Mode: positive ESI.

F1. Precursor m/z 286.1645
> 101.0598;19.09% <C5H9O2+ loss of C9H15NO3>
> 125.0599;100.00% <C7H9O2+ loss of C7H15NO3>
> 127.0756;33.03% <C7H11O2+ loss of C7H13NO3>
> 139.0756;16.38% <C8H11O2+ loss of C6H13NO3>
> 181.1226;13.67% <C11H17O2+ loss of C3H7NO3>
> 184.1700;43.82% <C11H22NO+ loss of C3H2O4>
> 209.1176;56.59% <C12H17O3+ loss of C2H7NO2>
> 233.1172;13.42% <C14H17O3+ loss of 2 H2O + NH3>
> 251.1278;78.66% <C14H19O4+ loss of H2O + NH3>
> 269.1383;87.06% <C14H21O5+ loss of NH3>
-> The ion is C14H24NO5+. (p = 1.00). tR 3.1 min.

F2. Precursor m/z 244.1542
> 95.0855;9.47% <C7H11+ loss of C5H11NO4>
> 107.0856;7.10% <C8H11+ loss of C4H11NO4>
> 121.1013;5.57% <C9H13+ loss of C3H9NO4>
> 135.1170;22.05% <C10H15+ loss of C2H7NO4>
> 145.1015;8.57% <C11H13+ loss of CH9NO4>
> 163.1116;35.57% <C11H15O+ loss of CH7NO3>
> 181.1225;7.06% <C11H17O2+ loss of CH5NO2>
> 209.1175;12.61% <C12H17O3+ loss of H2O + NH3>
> 227.1277;100.00% <C12H19O4+ loss of NH3>
> 228.1311;15.72%
-> The ion is C12H22NO4+. (p = 1.00). tR 3.6 min.

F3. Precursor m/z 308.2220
> 99.0441;11.85% <C5H7O2+>
> 123.0806;10.68% <C8H11O+ loss of C10H19NO2>
> 127.0755;8.00% <C7H11O2+ loss of C11H19NO>
> 135.1170;8.50% <C10H15+ loss of C8H15NO3>
> 217.1433;8.20%
> 255.1595;11.58%
> 273.1699;13.83%
> 290.2114;18.97% <C18H28NO2+ loss of H2O>
> 291.1956;7.56% <C18H27O3+ loss of NH3>
> 308.2219;100.00% <C18H30NO3+ precursor>
-> The ion is C18H30NO3+. (p = 0.99). tR 3.5 min.

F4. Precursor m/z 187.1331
> 67.0546;19.37% <C5H7+ loss of C5H12O3>
> 71.0494;30.18% <C4H7O+ loss of C6H12O2>
> 72.0811;15.23%
> 81.0700;63.57% <C6H9+ loss of C4H10O3>
> 83.0857;29.93% <C6H11+ loss of C4H8O3>
> 93.0699;20.41% <C7H9+ loss of C3H10O3>
> 109.1012;15.78% <C8H13+ loss of C2H6O3>
> 123.1170;100.00% <C9H15+ loss of CH2O2 + H2O>
> 133.1014;38.04% <C10H13+ loss of 3 H2O>
> 187.1334;23.66% <C10H19O3+ precursor>
-> Likely formula C10H18O3 ([M+H]+, ion C10H19O3+). (p = 0.94). tR 3.4 min.

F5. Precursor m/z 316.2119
> 71.0495;29.83% <C4H7O+>
> 74.0967;23.45%
> 99.0441;30.35% <C5H7O2+>
> 127.1120;64.16% <C8H15O+ loss of C8H15NO4>
> 155.1068;47.68% <C9H15O2+ loss of C7H15NO3>
> 177.0911;24.12%
> 195.1019;37.43%
> 263.1640;46.12% <C16H23O3+ loss of 2 H2O + NH3>
> 281.1747;100.00% <C16H25O4+ loss of H2O + NH3>
> 282.1785;25.90%
-> The ion is C16H30NO5+. (p = 1.00). tR 3.6 min.

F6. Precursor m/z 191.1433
> 107.0856;9.09% <C8H11+ loss of C5H8O>
> 121.1013;8.18% <C9H13+ loss of C4H6O>
> 128.0194;7.97%
> 133.1014;100.00% <C10H13+ loss of C3H6O>
> 134.1047;12.03%
> 135.1170;8.40% <C10H15+ loss of C3H4O>
> 137.0964;18.02% <C9H13O+ loss of C4H6>
> 149.1326;10.97% <C11H17+ loss of C2H2O>
> 173.1326;5.77% <C13H17+ loss of H2O>
> 191.1433;6.14% <C13H19O+ precursor>
-> The ion is C13H19O+. (p = 1.00). tR 3.4 min.
Structure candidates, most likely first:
CC1=CC(=O)CC(C)(C)C1C=CC(C)O as [M+H-H2O]+ (0.04)
4-(2,6,6-Trimethylcyclohexa-1,3-dienyl)but-3-en-2-one, CC(=O)C=CC1=C(C)C=CCC1(C)C as [M+H]+ (0.04)
CC(=O)C=CC1C(C)=CCC(O)C1(C)C as [M+H-H2O]+ (0.04)
Megastigmatrienone, C=CC=CC1C(C)=CC(=O)CC1(C)C as [M+H]+ (0.03)
other (0.85)

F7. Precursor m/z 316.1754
> 71.0494;29.10% <C4H7O+>
> 99.0441;100.00% <C5H7O2+>
> 101.0598;10.24% <C5H9O2+>
> 107.0492;17.42% <C7H7O+>
> 123.0806;10.36% <C8H11O+ loss of C7H15NO5>
> 125.0599;10.99% <C7H9O2+ loss of C8H17NO4>
> 137.0964;8.02% <C9H13O+ loss of C6H13NO5>
> 141.0911;12.89% <C8H13O2+ loss of C7H13NO4>
> 223.1328;7.73% <C13H19O3+ loss of C2H7NO3>
> 281.1750;8.10%
-> Likely formula C15H22O6 ([M+NH4]+, ion C15H26NO6+). (p = 0.95). tR 3.5 min.

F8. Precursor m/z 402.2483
> 74.0967;100.00%
> 95.0856;13.95% <C7H11+>
> 97.0649;13.12% <C6H9O+>
> 99.0441;32.50% <C5H7O2+>
> 109.1015;12.89% <C8H13+>
> 125.0965;13.94% <C8H13O+>
> 165.0914;12.47% <C10H13O2+>
> 167.1070;12.49% <C10H15O2+>
> 183.1023;22.29% <C10H15O3+>
> 349.2014;15.88% <C20H29O5+ loss of 2 H2O + NH3>
-> The ion is C20H36NO7+. (p = 0.91). tR 3.5 min.

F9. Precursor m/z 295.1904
> 90.9767;23.73%
> 95.0856;17.41% <C7H11+>
> 107.0856;12.92% <C8H11+ loss of C9H16O4>
> 121.1014;17.27% <C9H13+ loss of C8H14O4>
> 125.0599;23.89% <C7H9O2+ loss of C10H18O2>
> 127.1120;19.71% <C8H15O+ loss of C9H12O3>
> 157.0495;17.48% <C7H9O4+ loss of C10H18>
> 163.1119;16.89% <C11H15O+ loss of C6H12O3>
> 191.1071;13.44% <C12H15O2+ loss of C5H12O2>
> 209.1175;100.00% <C12H17O3+ loss of C5H10O>
-> The ion is C17H27O4+. (p = 1.00). tR 3.6 min.

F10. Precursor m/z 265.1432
> 85.0650;26.76% <C5H9O+ loss of C10H12O3>
> 93.0699;36.69% <C7H9+ loss of C8H12O4>
> 99.0441;41.31% <C5H7O2+ loss of C10H14O2>
> 123.0807;28.81% <C8H11O+ loss of C7H10O3>
> 151.0755;24.22% <C9H11O2+ loss of C6H10O2>
> 165.0547;26.71% <C9H9O3+ loss of C6H12O>
> 165.0911;100.00% <C10H13O2+ loss of C5H8O2>
> 180.0784;26.05% <C10H12O3+•>
> 247.1328;30.15% <C15H19O3+ loss of H2O>
> 265.1422;53.03% <C15H21O4+ precursor>
-> The ion is C15H21O4+. (p = 1.00). tR 3.4 min.

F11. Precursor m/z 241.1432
> 95.0855;100.00% <C7H11+ loss of C6H10O4>
> 99.0441;90.19% <C5H7O2+ loss of C8H14O2>
> 101.0598;71.58% <C5H9O2+ loss of C8H12O2>
> 121.1014;97.31% <C9H13+ loss of C4H8O4>
> 125.0963;47.56% <C8H13O+ loss of C5H8O3>
> 137.0964;50.24% <C9H13O+ loss of C4H8O3>
> 163.1115;43.85% <C11H15O+ loss of C2H6O3>
> 181.1225;71.29% <C11H17O2+ loss of C2H4O2>
> 196.1336;76.66%
> 223.1328;41.89% <C13H19O3+ loss of H2O>
-> The ion is C13H21O4+. (p = 0.99). tR 3.2 min.

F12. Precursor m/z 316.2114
> 74.0967;47.27%
> 101.0597;49.63% <C5H9O2+>
> 107.0492;100.00% <C7H7O+>
> 107.0855;42.80% <C8H11+>
> 133.1014;45.78% <C10H13+ loss of C6H17NO5>
> 141.0548;53.08% <C7H9O3+ loss of C9H21NO2>
> 205.1225;47.27% <C13H17O2+ loss of C3H13NO3>
> 223.1327;56.59% <C13H19O3+ loss of C3H11NO2>
> 281.1745;75.73% <C16H25O4+ loss of H2O + NH3>
> 283.1543;45.39%
-> The ion is C16H30NO5+. (p = 0.97). tR 3.2 min.

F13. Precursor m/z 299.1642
> 74.0966;5.68%
> 93.0699;4.88% <C7H9+>
> 99.0441;10.61% <C5H7O2+>
> 107.0492;100.00% <C7H7O+ loss of C12H16O2>
> 108.0525;7.78%
> 133.0650;6.43% <C9H9O+ loss of C10H14O2>
> 183.1018;7.09% <C10H15O3+ loss of C9H8>
> 187.1120;8.09% <C13H15O+ loss of C6H8O2>
> 247.1328;7.52% <C15H19O3+ loss of C4H4>
> 265.1433;26.90%
-> The ion is C19H23O3+. (p = 1.00). tR 3.4 min.

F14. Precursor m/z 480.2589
> 85.0285;7.63% <C4H5O2+>
> 107.0492;100.00% <C7H7O+>
> 108.0526;7.79%
> 133.0651;7.21% <C9H9O+>
> 147.0807;6.53% <C10H11O+>
> 189.1278;22.64% <C13H17O+>
> 190.1308;3.24%
> 283.1693;36.82% <C19H23O2+ loss of C6H15NO6>
> 284.1726;10.82%
-> C25H34O8, seen as [M+NH4]+. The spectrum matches 2-[1,7-bis(4-hydroxyphenyl)heptan-3-yloxy]-6-(hydroxymethyl)oxane-3,4,5-triol, OCC1OC(OC(CCCCc2ccc(O)cc2)CCc2ccc(O)cc2)C(O)C(O)C1O (MSI level 2). No standard was run, so an isomer is possible. tR 3.5 min.

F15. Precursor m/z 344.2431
> 59.0496;39.58% <C3H7O+>
> 95.0855;38.57% <C7H11+>
> 99.0441;100.00% <C5H7O2+>
> 109.0650;40.53% <C7H9O+>
> 125.0964;45.65% <C8H13O+>
> 127.0756;54.25% <C7H11O2+>
> 167.1435;41.41% <C11H19O+ loss of C7H15NO4>
> 233.1534;49.78% <C15H21O2+ loss of C3H13NO3>
> 273.1851;41.65% <C18H25O2+ loss of H9NO3>
> 291.1955;78.52% <C18H27O3+ loss of 2 H2O + NH3>
-> Likely formula C18H30O5 ([M+NH4]+, ion C18H34NO5+). (p = 0.96). tR 3.4 min.

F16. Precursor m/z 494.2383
> 107.0492;100.00% <C7H7O+>
> 108.0525;6.30%
> 133.0650;61.23% <C9H9O+>
> 134.0683;5.23%
> 149.0598;5.48% <C9H9O2+>
> 165.0910;2.30% <C10H13O2+>
> 177.0911;9.63% <C11H13O2+>
> 191.1069;8.00% <C12H15O2+>
> 297.1483;11.47% <C19H21O3+ loss of C6H15NO6>
> 298.1517;2.76%
-> C25H32O9, seen as [M+NH4]+. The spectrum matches 1,7-bis(4-hydroxyphenyl)-5-[(2R,3R,4S,5S,6R)-3,4,5-trihydroxy-6-(hydroxymethyl)oxan-2-yl]oxyheptan-3-one, c1cc(CCC(CC(=O)CCc2ccc(O)cc2)OC2OC(CO)C(O)C(O)C2O)ccc1O (MSI level 2). Stereochemistry is not determined. tR 3.1 min.

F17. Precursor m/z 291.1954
> 99.0441;64.01% <C5H7O2+ loss of C13H20O>
> 105.0701;22.90% <C8H9+ loss of C10H18O3>
> 109.1012;22.40% <C8H13+ loss of C10H14O3>
> 119.0857;30.59% <C9H11+ loss of C9H16O3>
> 133.1014;25.68% <C10H13+ loss of C8H14O3>
> 135.0807;45.65% <C9H11O+ loss of C9H16O2>
> 137.0963;37.04% <C9H13O+ loss of C9H14O2>
> 145.1014;40.45% <C11H13+ loss of C7H14O3>
> 147.1171;100.00% <C11H15+ loss of C7H12O3>
> 215.1431;32.76% <C15H19O+ loss of C3H8O2>
-> The ion is C18H27O3+. (p = 1.00). tR 3.4 min.

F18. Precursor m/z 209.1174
> 99.0440;11.01% <C5H7O2+ loss of C7H10O>
> 105.0336;50.29% <C7H5O+ loss of C5H12O2>
> 105.0699;11.13% <C8H9+ loss of C4H8O3>
> 109.0649;32.57% <C7H9O+ loss of C5H8O2>
> 133.1014;10.17% <C10H13+ loss of C2H4O3>
> 145.1013;37.06% <C11H13+ loss of CH2O2 + H2O>
> 149.0598;100.00% <C9H9O2+ loss of C3H8O>
> 153.0910;9.72% <C9H13O2+ loss of C3H4O>
> 163.1116;31.62% <C11H15O+ loss of CH2O2>
> 191.1069;49.54% <C12H15O2+ loss of H2O>
-> The ion is C12H17O3+. (p = 1.00). tR 3.3 min.

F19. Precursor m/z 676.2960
> 91.8886;2.91%
> 107.0492;19.14% <C7H7O+>
> 140.0472;3.71%
> 181.0497;100.00% <C9H9O4+>
> 182.0531;10.64%
> 187.1121;3.56%
> 199.0605;4.41% <C9H11O5+>
> 209.0807;2.72%
> 325.0920;3.60%
> 343.1030;5.60% <C15H19O9+>
-> Likely formula C34H42O13 ([M+NH4]+, ion C34H46NO13+). (p = 0.99). tR 3.4 min.
Structure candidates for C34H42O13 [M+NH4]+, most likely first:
COc1cc(C(=O)OCC2OC(OC(CCc3ccc(O)cc3)CC(O)CCc3ccc(O)cc3)C(O)C(O)C2O)cc(OC)c1O (in silico) (0.17)
other (0.83)

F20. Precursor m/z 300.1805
> 99.0441;47.95% <C5H7O2+>
> 101.0597;21.08% <C5H9O2+ loss of C10H17NO3>
> 137.0964;17.38% <C9H13O+ loss of C6H13NO4>
> 163.1117;14.92% <C11H15O+ loss of C4H11NO4>
> 205.1224;35.62% <C13H17O2+ loss of C2H9NO3>
> 223.1328;67.58% <C13H19O3+ loss of C2H7NO2>
> 247.1327;44.41% <C15H19O3+ loss of 2 H2O + NH3>
> 265.1433;100.00% <C15H21O4+ loss of H2O + NH3>
> 266.1464;16.43%
> 283.1539;60.35% <C15H23O5+ loss of NH3>
-> The ion is C15H26NO5+. (p = 1.00). tR 3.3 min.

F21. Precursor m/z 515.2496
> 85.0285;12.27% <C4H5O2+>
> 103.0390;14.67%
> 107.0856;18.76% <C8H11+>
> 127.0392;23.08%
> 133.1014;100.00% <C10H13+>
> 137.0964;47.97% <C9H13O+>
> 145.0497;10.54% <C6H9O4+>
> 151.0390;14.97%
> 191.1433;94.09% <C13H19O+>
> 192.1466;14.22%
-> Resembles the [M+H]+ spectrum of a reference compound (CC1=C(C=CC(C)OC2OC(CO)C(O)C(O)C2OC2OCC(O)(CO)C2O)C(C)(C)CC(=O)C1, m/z 503.2487); the precursor differs by +C. Ion C25H39O11+, neutral C25H38O11. The scaffold is a hypothesis. tR 3.2 min.

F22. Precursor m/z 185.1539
> 71.0494;18.46% <C4H7O+ loss of C7H14O>
> 81.0701;13.13% <C6H9+ loss of C5H12O2>
> 84.9598;37.11%
> 95.0855;19.81% <C7H11+ loss of C4H10O2>
> 99.0805;100.00% <C6H11O+ loss of C5H10O>
> 107.0856;24.56% <C8H11+ loss of C3H10O2>
> 111.0806;20.15% <C7H11O+ loss of C4H10O>
> 121.1013;19.92% <C9H13+ loss of C2H8O2>
> 149.1326;19.91% <C11H17+ loss of 2 H2O>
> 167.1431;12.83% <C11H19O+ loss of H2O>
-> Likely formula C11H20O2 ([M+H]+, ion C11H21O2+). (p = 0.93). tR 3.1 min.

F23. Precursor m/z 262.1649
> 111.1168;4.50% <C8H15+ loss of C4H9NO5>
> 121.1013;23.86% <C9H13+ loss of C3H11NO5>
> 135.1171;7.69% <C10H15+ loss of C2H9NO5>
> 139.1120;12.67% <C9H15O+ loss of C3H9NO4>
> 145.1014;4.70% <C11H13+ loss of CH11NO5>
> 163.1116;15.20% <C11H15O+ loss of CH9NO4>
> 181.1225;5.84% <C11H17O2+ loss of CH7NO3>
> 227.1277;25.05% <C12H19O4+ loss of H2O + NH3>
> 245.1382;100.00% <C12H21O5+ loss of NH3>
> 246.1417;15.36%
-> The ion is C12H24NO5+. (p = 1.00). tR 3.1 min.

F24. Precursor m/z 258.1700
> 86.0601;53.47% <C4H8NO+ loss of C9H16O3>
> 95.0856;40.04% <C7H11+ loss of C6H13NO4>
> 104.0707;31.03% <C4H10NO2+ loss of C9H14O2>
> 109.1013;17.98% <C8H13+ loss of C5H11NO4>
> 119.0858;20.67% <C9H11+ loss of C4H13NO4>
> 137.0964;28.86% <C9H13O+ loss of C4H11NO3>
> 155.1068;100.00% <C9H15O2+ loss of C4H9NO2>
> 207.1381;16.16%
> 225.1485;28.56%
> 258.1700;10.50% <C13H24NO4+ precursor>
-> The ion is C13H24NO4+. (p = 1.00). tR 3.4 min.

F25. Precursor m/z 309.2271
> 57.0340;8.17% <C3H5O+>
> 59.0496;100.00% <C3H7O+>
> 74.0966;12.95%
> 99.0441;8.42% <C5H7O2+>
> 109.0648;6.70% <C7H9O+>
> 117.0911;14.93% <C6H13O2+ loss of C9H20O4>
> 123.0805;7.51% <C8H11O+ loss of C7H22O5>
> 125.0599;8.13% <C7H9O2+ loss of C8H24O4>
> 125.0964;6.76% <C8H13O+ loss of C7H20O5>
> 209.1173;10.07%
-> Likely formula C15H32O6 ([M+H]+, ion C15H33O6+). Likely class: Organooxygen compounds. (p = 0.98). tR 3.1 min.
Structure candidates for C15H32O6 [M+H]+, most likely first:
PPG (5), CC(O)COC(C)COC(C)COC(C)COC(C)CO (0.30)
CC(O)COCC(C)OC(C)COCC(C)OC(C)CO (0.04)
other (0.66)

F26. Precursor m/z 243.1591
> 71.0494;22.96% <C4H7O+ loss of C9H16O3>
> 99.0441;31.79% <C5H7O2+ loss of C8H16O2>
> 109.0649;16.56% <C7H9O+ loss of C6H14O3>
> 133.1014;25.10% <C10H13+ loss of C3H10O4>
> 135.1170;26.29% <C10H15+ loss of C3H8O4>
> 163.1117;47.49% <C11H15O+ loss of C2H8O3>
> 173.1325;18.27%
> 198.1492;20.59%
> 209.1538;17.19%
> 227.1277;100.00% <C12H19O4+ loss of CH4>
-> Likely formula C13H22O4 ([M+H]+, ion C13H23O4+). (p = 0.78). tR 3.5 min.

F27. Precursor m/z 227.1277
> 90.9766;18.44%
> 93.0699;21.25% <C7H9+ loss of C5H10O4>
> 95.0855;28.49% <C7H11+ loss of C5H8O4>
> 107.0856;21.89% <C8H11+ loss of C4H8O4>
> 121.1013;17.63% <C9H13+ loss of C3H6O4>
> 135.1170;68.41% <C10H15+ loss of C2H4O4>
> 145.1013;32.54% <C11H13+ loss of CH6O4>
> 163.1117;100.00% <C11H15O+ loss of CH2O2 + H2O>
> 181.1224;16.26% <C11H17O2+ loss of CH2O2>
> 227.1277;96.00% <C12H19O4+ precursor>
-> The ion is C12H19O4+. (p = 1.00). tR 3.5 min.

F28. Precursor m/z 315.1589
> 74.0967;4.98%
> 99.0441;10.35%
> 107.0492;100.00% <C7H7O+>
> 108.0525;5.55%
> 133.0650;56.10% <C9H9O+ loss of C10H14O3>
> 134.0683;5.07%
> 149.0598;5.86% <C9H9O2+ loss of C10H14O2>
> 187.1119;3.91%
> 191.1070;3.77% <C12H15O2+ loss of C7H8O2>
> 219.1017;3.67%
-> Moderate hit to Platyphyllonol, O=C(CCc1ccc(O)cc1)CC(O)CCc1ccc(O)cc1; C19H22O4 as [M+H]+. The formula is firmer than the structure. Belongs to Phenylpropanoids and polyketides / Diarylheptanoids. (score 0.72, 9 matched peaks). tR 3.1 min.

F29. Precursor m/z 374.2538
> 74.0967;100.00%
> 99.0441;48.10% <C5H7O2+>
> 107.0494;19.40% <C7H7O+>
> 107.0856;21.98% <C8H11+>
> 123.0807;19.37% <C8H11O+>
> 125.0964;39.11% <C8H13O+>
> 143.1069;26.81% <C8H15O2+>
> 153.0911;21.22% <C9H13O2+>
> 211.1331;25.27% <C12H19O3+ loss of C7H17NO3>
> 311.1856;21.45% <C17H27O5+ loss of C2H9NO>
-> The ion is C19H36NO6+. (p = 0.93). tR 3.3 min.

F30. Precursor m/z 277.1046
> 80.9480;31.91%
> 90.9766;7.18%
> 95.0856;7.23% <C7H11+ loss of C6H7NaO5>
> 109.1013;8.70% <C8H13+ loss of C5H5NaO5>
> 133.1015;6.65% <C10H13+ loss of C3H5NaO5>
> 157.0494;7.77% <C7H9O4+ loss of C6H9NaO>
> 203.1282;8.31%
> 231.0627;100.00% <C11H12NaO4+ loss of C2H6O>
> 232.0663;14.44%
> 277.1044;53.86% <C13H18NaO5+ precursor>
-> Likely formula C13H18O5 ([M+Na]+, ion C13H18NaO5+). (p = 0.96). tR 3.6 min.

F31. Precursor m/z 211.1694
> 95.0855;32.69% <C7H11+ loss of C6H12O2>
> 107.0856;22.96% <C8H11+ loss of C5H12O2>
> 109.1013;100.00% <C8H13+ loss of C5H10O2>
> 119.0857;29.25%
> 133.1014;23.83% <C10H13+ loss of C3H10O2>
> 135.1170;94.34% <C10H15+ loss of C3H8O2>
> 137.0964;19.73% <C9H13O+ loss of C4H10O>
> 149.0598;25.61%
> 175.1483;29.08% <C13H19+ loss of 2 H2O>
> 193.1591;23.08% <C13H21O+ loss of H2O>
-> The ion is C13H23O2+. (p = 1.00). tR 3.4 min.

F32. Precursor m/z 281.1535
> 107.0492;100.00% <C7H7O+ loss of C12H14O>
> 108.0526;8.14%
> 121.0649;6.02% <C8H9O+ loss of C11H12O>
> 133.0650;57.37% <C9H9O+ loss of C10H12O>
> 134.0684;5.29%
> 147.0806;31.18% <C10H11O+ loss of C9H10O>
> 161.0961;12.54% <C11H13O+ loss of C8H8O>
> 187.1120;30.42% <C13H15O+ loss of C6H6O>
> 188.1154;5.50%
> 281.1533;6.99% <C19H21O2+ precursor>
-> The ion is C19H21O2+. (p = 0.98). tR 3.1 min.

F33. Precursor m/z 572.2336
> 140.0474;5.20%
> 153.0547;5.55% <C8H9O3+>
> 155.0703;6.27% <C8H11O3+>
> 161.0596;7.29% <C10H9O2+>
> 171.8936;5.21%
> 181.0497;100.00% <C9H9O4+>
> 182.0532;14.00%
> 185.0812;19.85% <C9H13O4+>
> 191.0704;9.34% <C11H11O3+>
> 199.0608;11.15% <C9H11O5+>
-> Likely formula C26H34O13 ([M+NH4]+, ion C26H38NO13+). (p = 0.94). tR 3.2 min.
Structure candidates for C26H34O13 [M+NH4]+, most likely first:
COc1cc(C(=O)OCC2OC(Oc3c(OC)cc(CCCO)cc3OC)C(O)C(O)C2O)cc(OC)c1O (in silico) (0.08)
COc1cc(C(=O)OCC2OC(Oc3c(OC)cc(CC(C)O)cc3OC)C(O)C(O)C2O)cc(OC)c1O (in silico) (0.03)
other (0.89)

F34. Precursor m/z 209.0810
> 55.0183;72.17% <C3H3O+ loss of C8H10O3>
> 93.0699;21.83% <C7H9+ loss of C4H4O4>
> 106.0414;35.52%
> 121.0649;67.82% <C8H9O+ loss of C3H4O3>
> 145.0286;34.08% <C9H5O2+ loss of C2H8O2>
> 149.0598;97.07% <C9H9O2+ loss of C2H4O2>
> 177.0548;100.00% <C10H9O3+ loss of CH4O>
> 181.0861;23.47%
> 191.0706;42.70% <C11H11O3+ loss of H2O>
> 209.0810;62.21% <C11H13O4+ precursor>
-> Tentative: Sinapaldehyde (C11H12O4, [M+H]+), COc1cc(C=CC=O)cc(OC)c1O, or a close isomer. tR 3.0 min.

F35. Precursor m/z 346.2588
> 123.0806;38.11% <C8H11O+>
> 125.0963;84.38% <C8H13O+>
> 127.1120;51.32% <C8H15O+>
> 141.0912;44.24% <C8H13O2+>
> 155.1067;44.56% <C9H15O2+ loss of C9H21NO3>
> 193.1593;48.88%
> 211.1695;58.45% <C13H23O2+ loss of C5H13NO3>
> 275.2003;36.60% <C18H27O2+ loss of H9NO3>
> 293.2110;76.66% <C18H29O3+ loss of 2 H2O + NH3>
> 311.2216;100.00% <C18H31O4+ loss of H2O + NH3>
-> Likely formula C18H32O5 ([M+NH4]+, ion C18H36NO5+). (p = 0.91). tR 3.6 min.

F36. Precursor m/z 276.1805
> 81.0700;52.20% <C6H9+ loss of C7H17NO5>
> 99.0441;100.00% <C5H7O2+ loss of C8H19NO3>
> 121.1013;49.24% <C9H13+ loss of C4H13NO5>
> 123.1170;78.42% <C9H15+ loss of C4H11NO5>
> 139.1120;66.60% <C9H15O+ loss of C4H11NO4>
> 165.0911;48.78% <C10H13O2+ loss of C3H13NO3>
> 187.1330;69.04% <C10H19O3+ loss of C3H7NO2>
> 241.1432;88.13% <C13H21O4+ loss of H2O + NH3>
> 243.1592;85.16%
> 259.1539;56.79% <C13H23O5+ loss of NH3>
-> The ion is C13H26NO5+. (p = 1.00). tR 3.2 min.

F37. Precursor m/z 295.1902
> 93.0699;72.85% <C7H9+>
> 95.0855;88.57% <C7H11+>
> 99.0441;99.66% <C5H7O2+ loss of C12H20O2>
> 107.0857;71.34% <C8H11+ loss of C9H16O4>
> 119.0858;54.98% <C9H11+ loss of C8H16O4>
> 123.0806;66.06% <C8H11O+ loss of C9H16O3>
> 125.0963;80.62% <C8H13O+ loss of C9H14O3>
> 135.0807;100.00% <C9H11O+ loss of C8H16O3>
> 153.0912;57.32% <C9H13O2+ loss of C8H14O2>
> 159.1168;91.60% <C12H15+ loss of C5H12O4>
-> Likely formula C17H26O4 ([M+H]+, ion C17H27O4+). (p = 0.81). tR 3.1 min.

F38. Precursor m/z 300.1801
> 85.0648;34.13% <C5H9O+>
> 93.0700;17.53% <C7H9+>
> 95.0856;18.04% <C7H11+>
> 99.0441;100.00% <C5H7O2+>
> 105.0336;21.61% <C7H5O+ loss of C8H21NO4>
> 145.0863;62.11% <C7H13O3+ loss of C8H13NO2>
> 149.0598;56.45% <C9H9O2+ loss of C6H17NO3>
> 205.1226;23.90% <C13H17O2+ loss of C2H9NO3>
> 207.1385;26.51% <C13H19O2+ loss of C2H7NO3>
> 223.1330;22.25% <C13H19O3+ loss of C2H7NO2>
-> Likely formula C15H22O5 ([M+NH4]+, ion C15H26NO5+). (p = 1.00). tR 3.6 min.
Structure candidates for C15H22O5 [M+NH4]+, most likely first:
artemisinin, CC1CCC2C(C)C(=O)OC3OC4(C)CCC1C32OO4 (0.12)
CC(C=CC1(O)C2(C)COC1(C)CC(O)C2)=CC(=O)O (0.05)
CC1CCC2C(C)(C=O)OC3OC4(C)CCC1C32OO4 (0.05)
3,4-dimethyl-5-carboxyethyl-2-furanhexanoic acid, Cc1c(CCCCCC(=O)O)oc(CCC(=O)O)c1C (0.03)
other (0.75)

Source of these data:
Organism or sample type: Homo sapiens
Instrument: Q Exactive
Preparation in this study: Swab extracts dissolved in methanol:water (50:50); 5 ul injection; Q Exactive Thermo mass spectrometer, LC-MS/MS.
Study design: Pilot test of skin swab samples from people analysed by untargeted LC-MS/MS.
This injection: extract: methanol:water (50:50); method: Q Exactive, LC-MS/MS; material: skin swab
Study: CMI Loreal pilot swab samples test
